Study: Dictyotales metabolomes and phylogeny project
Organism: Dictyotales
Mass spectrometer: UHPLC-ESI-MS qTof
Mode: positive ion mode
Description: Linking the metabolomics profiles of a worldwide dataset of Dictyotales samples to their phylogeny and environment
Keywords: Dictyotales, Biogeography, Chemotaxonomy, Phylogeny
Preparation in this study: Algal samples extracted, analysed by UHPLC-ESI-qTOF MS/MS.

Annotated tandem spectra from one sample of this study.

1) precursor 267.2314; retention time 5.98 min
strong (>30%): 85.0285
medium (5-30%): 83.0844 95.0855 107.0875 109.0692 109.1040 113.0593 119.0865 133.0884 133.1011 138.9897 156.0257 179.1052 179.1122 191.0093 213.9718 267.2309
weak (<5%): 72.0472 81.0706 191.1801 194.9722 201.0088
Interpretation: The ion is C17H31O2+. Confidence 0.92.
Annotated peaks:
81.0706 C6H9+
85.0285 C4H5O2+
95.0855 C7H11+
113.0593 C6H9O2+
133.1011 C10H13+
191.1801 C14H23+ (C3H8O2 lost)
267.2309 precursor
Possible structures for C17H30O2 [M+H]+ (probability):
Hydroprene, CCOC(=O)C=C(C)C=CCC(C)CCCC(C)C: 46%
12-hydroxy-4,8,12-trimethyltetradeca-3,5-dien-2-one, CCC(C)(O)CCCC(C)CC=CC(C)=CC(C)=O: 4%
none of these: 50%

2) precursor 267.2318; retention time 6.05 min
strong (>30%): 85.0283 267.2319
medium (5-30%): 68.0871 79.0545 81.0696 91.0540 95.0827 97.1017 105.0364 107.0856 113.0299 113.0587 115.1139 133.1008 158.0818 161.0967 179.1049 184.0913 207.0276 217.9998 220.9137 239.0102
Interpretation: The ion is C17H31O2+. Confidence 0.98.
Annotated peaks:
79.0545 C6H7+
81.0696 C6H9+
85.0283 C4H5O2+
91.0540 C7H7+
97.1017 C7H13+
107.0856 C8H11+
113.0587 C6H9O2+
133.1008 C10H13+
267.2319 precursor
Possible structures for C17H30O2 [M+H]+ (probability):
Hydroprene, CCOC(=O)C=C(C)C=CCC(C)CCCC(C)C: 46%
propan-2-yl 3,7,10-trimethylundeca-2,4-dienoate, CC(C=CCC(C)CCC(C)C)=CC(=O)OC(C)C: 4%
none of these: 50%

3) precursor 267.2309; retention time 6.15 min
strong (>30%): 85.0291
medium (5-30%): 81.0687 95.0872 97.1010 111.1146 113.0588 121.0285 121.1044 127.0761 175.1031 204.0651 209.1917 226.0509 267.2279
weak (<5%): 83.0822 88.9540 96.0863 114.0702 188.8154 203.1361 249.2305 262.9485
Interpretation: The ion is C17H31O2+. Confidence 0.91.
Annotated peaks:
85.0291 C4H5O2+
97.1010 C7H13+
113.0588 C6H9O2+
127.0761 C7H11O2+
Possible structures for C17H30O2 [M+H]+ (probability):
Hydroprene, CCOC(=O)C=C(C)C=CCC(C)CCCC(C)C: 46%
tridecyl but-3-ynoate, C#CCC(=O)OCCCCCCCCCCCCC: 3%
none of these: 51%

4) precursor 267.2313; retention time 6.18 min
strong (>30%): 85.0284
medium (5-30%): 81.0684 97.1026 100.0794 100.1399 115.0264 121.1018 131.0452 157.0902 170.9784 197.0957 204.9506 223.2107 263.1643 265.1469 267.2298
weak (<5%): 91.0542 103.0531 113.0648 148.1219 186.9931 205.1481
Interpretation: The ion is C17H31O2+. Confidence 0.95.
Annotated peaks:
85.0284 C4H5O2+
91.0542 C7H7+
121.1018 C9H13+
267.2298 precursor
Possible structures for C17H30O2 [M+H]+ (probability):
Hydroprene, CCOC(=O)C=C(C)C=CCC(C)CCCC(C)C: 46%
none of these: 54%

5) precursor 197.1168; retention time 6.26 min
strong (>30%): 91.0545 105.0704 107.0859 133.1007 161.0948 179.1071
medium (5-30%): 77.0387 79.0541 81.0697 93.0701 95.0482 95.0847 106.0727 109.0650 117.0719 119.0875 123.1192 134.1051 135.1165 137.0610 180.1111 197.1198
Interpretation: Level 2: Loliolide | C11H16O3 | [M+H]+ | CC1(C)CC(O)CC2(C)OC(=O)C=C12. (Organoheterocyclic compounds > Benzofurans).
Annotated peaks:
77.0387 C6H5+
79.0541 C6H7+
81.0697 C6H9+
91.0545 C7H7+
93.0701 C7H9+
95.0482 C6H7O+
95.0847 C7H11+
105.0704 C8H9+ (C3H8O3 lost)
107.0859 C8H11+ (C3H6O3 lost)
109.0650 C7H9O+ (C4H8O2 lost)
133.1007 C10H13+ (CH2O2 + H2O lost)
135.1165 C10H15+ (CH2O3 lost)
179.1071 C11H15O2+ (H2O lost)

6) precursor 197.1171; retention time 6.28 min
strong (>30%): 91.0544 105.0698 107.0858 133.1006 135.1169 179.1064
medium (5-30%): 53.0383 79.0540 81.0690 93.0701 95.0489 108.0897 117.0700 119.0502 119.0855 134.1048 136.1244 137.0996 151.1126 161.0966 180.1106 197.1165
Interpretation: [M+H]+ of Loliolide (C11H16O3); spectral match. C1(C)(C)CC(O)CC2(C)OC(=O)C=C12. Belongs to Organoheterocyclic compounds > Benzofurans.
Annotated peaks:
79.0540 C6H7+
81.0690 C6H9+
91.0544 C7H7+
93.0701 C7H9+
95.0489 C6H7O+
105.0698 C8H9+ (C3H8O3 lost)
107.0858 C8H11+ (C3H6O3 lost)
117.0700 C9H9+ (C2H8O3 lost)
119.0855 C9H11+ (C2H6O3 lost)
133.1006 C10H13+ (CH2O2 + H2O lost)
135.1169 C10H15+ (CH2O3 lost)
151.1126 C10H15O+ (CH2O2 lost)
161.0966 C11H13O+ (2 H2O lost)
179.1064 C11H15O2+ (H2O lost)
197.1165 precursor

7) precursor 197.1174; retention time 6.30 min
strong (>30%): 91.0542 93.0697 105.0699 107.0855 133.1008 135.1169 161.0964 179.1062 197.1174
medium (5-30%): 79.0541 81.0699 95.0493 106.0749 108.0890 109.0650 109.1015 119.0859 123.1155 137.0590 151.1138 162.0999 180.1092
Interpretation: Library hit: Loliolide; C11H16O3; [M+H]+; CC1(C)CC(O)CC2(C)OC(=O)C=C12. (Organoheterocyclic compounds > Benzofurans).
Annotated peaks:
79.0541 C6H7+
81.0699 C6H9+
91.0542 C7H7+
93.0697 C7H9+
95.0493 C6H7O+
105.0699 C8H9+ (C3H8O3 lost)
107.0855 C8H11+ (C3H6O3 lost)
109.0650 C7H9O+ (C4H8O2 lost)
109.1015 C8H13+ (C3H4O3 lost)
119.0859 C9H11+ (C2H6O3 lost)
133.1008 C10H13+ (CH2O2 + H2O lost)
135.1169 C10H15+ (CH2O3 lost)
137.0590 C8H9O2+ (C3H8O lost)
161.0964 C11H13O+ (2 H2O lost)
179.1062 C11H15O2+ (H2O lost)
197.1174 precursor

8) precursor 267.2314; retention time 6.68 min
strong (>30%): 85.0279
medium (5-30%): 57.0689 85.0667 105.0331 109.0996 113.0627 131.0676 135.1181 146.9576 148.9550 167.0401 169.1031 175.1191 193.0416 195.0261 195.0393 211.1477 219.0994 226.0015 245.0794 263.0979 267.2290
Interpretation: The ion is C17H31O2+. Confidence 0.96.
Annotated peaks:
57.0689 C4H9+
85.0279 C4H5O2+
267.2290 precursor
Possible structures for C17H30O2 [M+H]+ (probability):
Hydroprene, CCOC(=O)C=C(C)C=CCC(C)CCCC(C)C: 46%
ethyl 3,7,9,10-tetramethylundeca-2,4-dienoate, CCOC(=O)C=C(C)C=CCC(C)CC(C)C(C)C: 6%
ethyl 3,4,6,9-tetramethylundeca-2,4-dienoate, CCOC(=O)C=C(C)C(C)=CC(C)CCC(C)CC: 3%
none of these: 45%

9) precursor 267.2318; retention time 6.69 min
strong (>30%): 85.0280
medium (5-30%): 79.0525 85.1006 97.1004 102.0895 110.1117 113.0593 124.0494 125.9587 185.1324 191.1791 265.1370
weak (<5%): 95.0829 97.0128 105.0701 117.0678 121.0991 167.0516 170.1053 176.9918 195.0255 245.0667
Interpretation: The ion is C17H31O2+. Confidence 0.94.
Annotated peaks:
85.0280 C4H5O2+
85.1006 C6H13+
97.1004 C7H13+
105.0701 C8H9+
113.0593 C6H9O2+
191.1791 C14H23+ (C3H8O2 lost)
Possible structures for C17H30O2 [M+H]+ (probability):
Hydroprene, CCOC(=O)C=C(C)C=CCC(C)CCCC(C)C: 10%
tridecyl but-3-ynoate, C#CCC(=O)OCCCCCCCCCCCCC: 4%
3-tridecyl-3H-furan-2-one, CCCCCCCCCCCCCC1C=COC1=O: 3%
none of these: 83%

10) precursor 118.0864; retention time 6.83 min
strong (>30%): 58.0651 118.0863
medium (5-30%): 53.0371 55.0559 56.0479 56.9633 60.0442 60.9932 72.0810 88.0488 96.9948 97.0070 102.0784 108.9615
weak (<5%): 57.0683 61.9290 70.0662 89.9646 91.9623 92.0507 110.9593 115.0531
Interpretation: The ion is C5H12NO2+. Confidence 0.99.
Annotated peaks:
58.0651 C3H8N+ (C2H4O2 lost)
60.0442 C2H6NO+ (C3H6O lost)
72.0810 C4H10N+ (CH2O2 lost)
118.0863 precursor

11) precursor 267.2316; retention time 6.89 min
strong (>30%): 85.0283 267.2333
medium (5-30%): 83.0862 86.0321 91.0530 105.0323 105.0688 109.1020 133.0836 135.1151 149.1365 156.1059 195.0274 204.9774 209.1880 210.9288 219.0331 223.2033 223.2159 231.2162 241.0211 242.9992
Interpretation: The ion is C17H31O2+. Confidence 0.96.
Annotated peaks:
83.0862 C6H11+
85.0283 C4H5O2+
109.1020 C8H13+
267.2333 precursor
Possible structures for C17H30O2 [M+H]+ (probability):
Hydroprene, CCOC(=O)C=C(C)C=CCC(C)CCCC(C)C: 46%
Capensifuranone, CCCC(C)CC(C)CC(C)C1OC(=O)C(C)=C1C: 4%
none of these: 50%

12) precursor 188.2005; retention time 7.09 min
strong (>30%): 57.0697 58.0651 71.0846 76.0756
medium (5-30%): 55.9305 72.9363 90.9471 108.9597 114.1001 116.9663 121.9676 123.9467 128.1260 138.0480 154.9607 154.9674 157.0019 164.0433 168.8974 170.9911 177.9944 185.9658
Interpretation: C11H26NO+; most likely C11H25NO as [M+H]+. No structure assigned. Likely class: Organonitrogen compounds. Confidence 0.91.
Annotated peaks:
57.0697 C4H9+
58.0651 C3H8N+
71.0846 C5H11+
76.0756 C3H10NO+
Possible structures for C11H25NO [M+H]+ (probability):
CCCCC(CC)COCCCN: 46%
3-(Octyloxy)propan-1-amine, CCCCCCCCOCCCN: 4%
none of these: 50%

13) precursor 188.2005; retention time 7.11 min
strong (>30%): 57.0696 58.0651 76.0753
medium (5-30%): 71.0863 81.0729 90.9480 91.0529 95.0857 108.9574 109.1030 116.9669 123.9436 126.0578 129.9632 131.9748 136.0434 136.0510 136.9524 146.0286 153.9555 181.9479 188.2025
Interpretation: C11H26NO+; most likely C11H25NO as [M+H]+. No structure assigned. Likely class: Organonitrogen compounds. Confidence 0.95.
Annotated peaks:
57.0696 C4H9+
58.0651 C3H8N+
71.0863 C5H11+
76.0753 C3H10NO+
95.0857 C7H11+ (C4H15NO lost)
188.2025 precursor
Possible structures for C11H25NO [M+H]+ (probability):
CCCCC(CC)COCCCN: 49%
none of these: 51%

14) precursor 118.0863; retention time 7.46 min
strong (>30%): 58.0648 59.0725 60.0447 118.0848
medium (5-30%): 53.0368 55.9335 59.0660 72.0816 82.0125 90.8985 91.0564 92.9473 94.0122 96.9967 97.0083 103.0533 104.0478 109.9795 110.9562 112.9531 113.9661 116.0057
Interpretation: The ion is C5H12NO2+. Confidence 1.00.
Annotated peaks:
58.0648 C3H8N+ (C2H4O2 lost)
60.0447 C2H6NO+ (C3H6O lost)
72.0816 C4H10N+ (CH2O2 lost)
118.0848 precursor

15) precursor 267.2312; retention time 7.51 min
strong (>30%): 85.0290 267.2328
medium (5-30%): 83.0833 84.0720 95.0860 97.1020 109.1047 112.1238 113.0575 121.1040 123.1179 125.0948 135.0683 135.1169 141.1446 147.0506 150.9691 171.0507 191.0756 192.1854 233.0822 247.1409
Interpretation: The ion is C17H31O2+. Confidence 0.91.
Annotated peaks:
85.0290 C4H5O2+
95.0860 C7H11+
97.1020 C7H13+
135.1169 C10H15+
267.2328 precursor
Possible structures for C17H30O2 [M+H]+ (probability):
Hydroprene, CCOC(=O)C=C(C)C=CCC(C)CCCC(C)C: 46%
none of these: 54%

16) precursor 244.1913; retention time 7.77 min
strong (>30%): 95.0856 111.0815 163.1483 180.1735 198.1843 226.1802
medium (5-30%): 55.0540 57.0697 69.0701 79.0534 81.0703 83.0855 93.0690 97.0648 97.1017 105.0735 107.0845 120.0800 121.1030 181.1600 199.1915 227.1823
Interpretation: C13H26NO3+; most likely C13H25NO3 as [M+H]+. No structure assigned. Likely class: Fatty Acyls. Confidence 0.93.
Annotated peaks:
55.0540 C4H7+
57.0697 C4H9+
69.0701 C5H9+
79.0534 C6H7+
81.0703 C6H9+
83.0855 C6H11+
93.0690 C7H9+
95.0856 C7H11+
97.0648 C6H9O+
97.1017 C7H13+
107.0845 C8H11+
120.0800 C8H10N+
163.1483 C12H19+ (CH7NO3 lost)
198.1843 C12H24NO+ (CH2O2 lost)
226.1802 C13H24NO2+ (H2O lost)
Possible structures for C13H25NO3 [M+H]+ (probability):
13-amino-13-oxotridecanoic acid, NC(=O)CCCCCCCCCCCC(=O)O (in silico): 21%
none of these: 79%

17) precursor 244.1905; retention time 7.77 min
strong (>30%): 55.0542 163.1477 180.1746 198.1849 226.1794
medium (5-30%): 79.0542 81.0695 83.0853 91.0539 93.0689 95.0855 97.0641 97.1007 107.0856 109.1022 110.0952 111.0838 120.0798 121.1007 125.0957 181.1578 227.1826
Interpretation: The ion is C13H26NO3+. Likely class: Fatty Acyls. Confidence 1.00.
Annotated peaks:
55.0542 C4H7+
79.0542 C6H7+
81.0695 C6H9+
83.0853 C6H11+
91.0539 C7H7+
93.0689 C7H9+
95.0855 C7H11+
97.0641 C6H9O+
97.1007 C7H13+
107.0856 C8H11+
120.0798 C8H10N+
121.1007 C9H13+
125.0957 C8H13O+
163.1477 C12H19+ (CH7NO3 lost)
180.1746 C12H22N+ (CH2O2 + H2O lost)
181.1578 C12H21O+ (CH5NO2 lost)
198.1849 C12H24NO+ (CH2O2 lost)
226.1794 C13H24NO2+ (H2O lost)

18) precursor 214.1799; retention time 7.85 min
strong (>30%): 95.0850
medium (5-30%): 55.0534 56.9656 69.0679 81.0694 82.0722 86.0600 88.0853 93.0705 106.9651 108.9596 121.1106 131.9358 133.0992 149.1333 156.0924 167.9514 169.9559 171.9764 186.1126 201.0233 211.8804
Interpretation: The ion is C12H24NO2+. Confidence 0.92.
Annotated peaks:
55.0534 C4H7+
81.0694 C6H9+
93.0705 C7H9+
95.0850 C7H11+
149.1333 C11H17+ (CH7NO2 lost)

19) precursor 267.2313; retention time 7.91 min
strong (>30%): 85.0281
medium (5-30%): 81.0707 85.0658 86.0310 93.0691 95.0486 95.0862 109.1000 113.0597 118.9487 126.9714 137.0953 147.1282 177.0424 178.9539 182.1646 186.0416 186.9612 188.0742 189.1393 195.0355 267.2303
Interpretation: The ion is C17H31O2+. Likely class: Prenol lipids. Confidence 0.97.
Annotated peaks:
81.0707 C6H9+
85.0281 C4H5O2+
93.0691 C7H9+
95.0486 C6H7O+
95.0862 C7H11+
113.0597 C6H9O2+
137.0953 C9H13O+
267.2303 precursor
Possible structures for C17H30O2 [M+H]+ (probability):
Hydroprene, CCOC(=O)C=C(C)C=CCC(C)CCCC(C)C: 49%
none of these: 51%

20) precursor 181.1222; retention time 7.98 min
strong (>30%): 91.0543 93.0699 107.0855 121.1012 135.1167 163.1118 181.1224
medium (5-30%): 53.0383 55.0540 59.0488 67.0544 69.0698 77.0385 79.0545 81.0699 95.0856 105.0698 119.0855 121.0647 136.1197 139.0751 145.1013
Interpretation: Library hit: Dihydroactinidiolide; C11H16O2; [M+H]+; CC1(C)CCCC2(C)OC(=O)C=C12. (Organoheterocyclic compounds > Benzofurans).
Annotated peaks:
53.0383 C4H5+
55.0540 C4H7+
59.0488 C3H7O+
67.0544 C5H7+
69.0698 C5H9+
77.0385 C6H5+
79.0545 C6H7+
81.0699 C6H9+
91.0543 C7H7+ (C4H10O2 lost)
93.0699 C7H9+ (C4H8O2 lost)
95.0856 C7H11+ (C4H6O2 lost)
105.0698 C8H9+ (C3H8O2 lost)
107.0855 C8H11+ (C3H6O2 lost)
119.0855 C9H11+ (C2H6O2 lost)
121.0647 C8H9O+ (C3H8O lost)
121.1012 C9H13+ (C2H4O2 lost)
135.1167 C10H15+ (CH2O2 lost)
139.0751 C8H11O2+ (C3H6 lost)
145.1013 C11H13+ (2 H2O lost)
163.1118 C11H15O+ (H2O lost)
181.1224 precursor

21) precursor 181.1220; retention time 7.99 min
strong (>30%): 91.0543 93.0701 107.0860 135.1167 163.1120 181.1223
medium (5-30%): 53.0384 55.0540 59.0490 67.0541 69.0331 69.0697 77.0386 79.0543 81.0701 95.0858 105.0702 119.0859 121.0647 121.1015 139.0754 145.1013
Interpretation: C11H16O2, seen as [M+H]+. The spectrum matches Dihydroactinidiolide, C1CCC2(C)OC(=O)C=C2C1(C)C (MSI level 2). Regioisomers cannot be ruled out by MS2. (Organoheterocyclic compounds / Benzofurans).
Annotated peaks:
53.0384 C4H5+
55.0540 C4H7+
59.0490 C3H7O+
67.0541 C5H7+
69.0331 C4H5O+
69.0697 C5H9+
77.0386 C6H5+
79.0543 C6H7+
81.0701 C6H9+
91.0543 C7H7+ (C4H10O2 lost)
93.0701 C7H9+ (C4H8O2 lost)
95.0858 C7H11+ (C4H6O2 lost)
105.0702 C8H9+ (C3H8O2 lost)
107.0860 C8H11+ (C3H6O2 lost)
119.0859 C9H11+ (C2H6O2 lost)
121.0647 C8H9O+ (C3H8O lost)
121.1015 C9H13+ (C2H4O2 lost)
135.1167 C10H15+ (CH2O2 lost)
139.0754 C8H11O2+ (C3H6 lost)
145.1013 C11H13+ (2 H2O lost)
163.1120 C11H15O+ (H2O lost)
181.1223 precursor

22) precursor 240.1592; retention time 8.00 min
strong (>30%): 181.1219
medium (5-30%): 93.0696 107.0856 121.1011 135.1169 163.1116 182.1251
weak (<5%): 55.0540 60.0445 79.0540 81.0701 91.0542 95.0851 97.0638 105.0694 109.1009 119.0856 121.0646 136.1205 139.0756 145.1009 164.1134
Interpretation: The ion is C13H22NO3+. Confidence 0.96.
Annotated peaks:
93.0696 C7H9+
95.0851 C7H11+
107.0856 C8H11+
121.1011 C9H13+
135.1169 C10H15+
163.1116 C11H15O+ (C2H7NO2 lost)
181.1219 C11H17O2+ (C2H5NO lost)

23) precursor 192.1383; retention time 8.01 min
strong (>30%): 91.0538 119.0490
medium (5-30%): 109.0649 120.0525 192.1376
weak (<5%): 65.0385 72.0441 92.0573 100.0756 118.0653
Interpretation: Neutral formula C12H17NO ([M+H]+); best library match DEET, SMILES CCN(CC)C(=O)c1cccc(C)c1. Compound class: Benzene and substituted derivatives.
Annotated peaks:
72.0441 C3H6NO+
91.0538 C7H7+
100.0756 C5H10NO+ (C7H8 lost)
109.0649 C7H9O+ (C5H9N lost)
118.0653 C8H8N+ (C4H10O lost)
119.0490 C8H7O+ (C4H11N lost)
192.1376 precursor

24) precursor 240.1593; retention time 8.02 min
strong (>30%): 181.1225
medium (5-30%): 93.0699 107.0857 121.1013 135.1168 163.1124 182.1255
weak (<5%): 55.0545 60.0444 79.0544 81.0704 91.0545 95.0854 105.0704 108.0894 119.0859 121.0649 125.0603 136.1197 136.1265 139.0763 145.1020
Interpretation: The ion is C13H22NO3+. Confidence 0.96.
Annotated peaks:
93.0699 C7H9+
95.0854 C7H11+
107.0857 C8H11+
121.1013 C9H13+
135.1168 C10H15+
163.1124 C11H15O+ (C2H7NO2 lost)
181.1225 C11H17O2+ (C2H5NO lost)

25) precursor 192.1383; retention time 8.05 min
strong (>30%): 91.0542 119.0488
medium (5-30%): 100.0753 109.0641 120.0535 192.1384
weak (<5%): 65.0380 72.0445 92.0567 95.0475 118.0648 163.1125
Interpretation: C12H17NO, seen as [M+H]+. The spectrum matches DEET, c1(C)cccc(C(=O)N(CC)CC)c1 (MSI level 2). Class: Benzenoids > Benzene and substituted derivatives.
Annotated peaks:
72.0445 C3H6NO+
91.0542 C7H7+
100.0753 C5H10NO+ (C7H8 lost)
109.0641 C7H9O+ (C5H9N lost)
118.0648 C8H8N+ (C4H10O lost)
119.0488 C8H7O+ (C4H11N lost)
192.1384 precursor
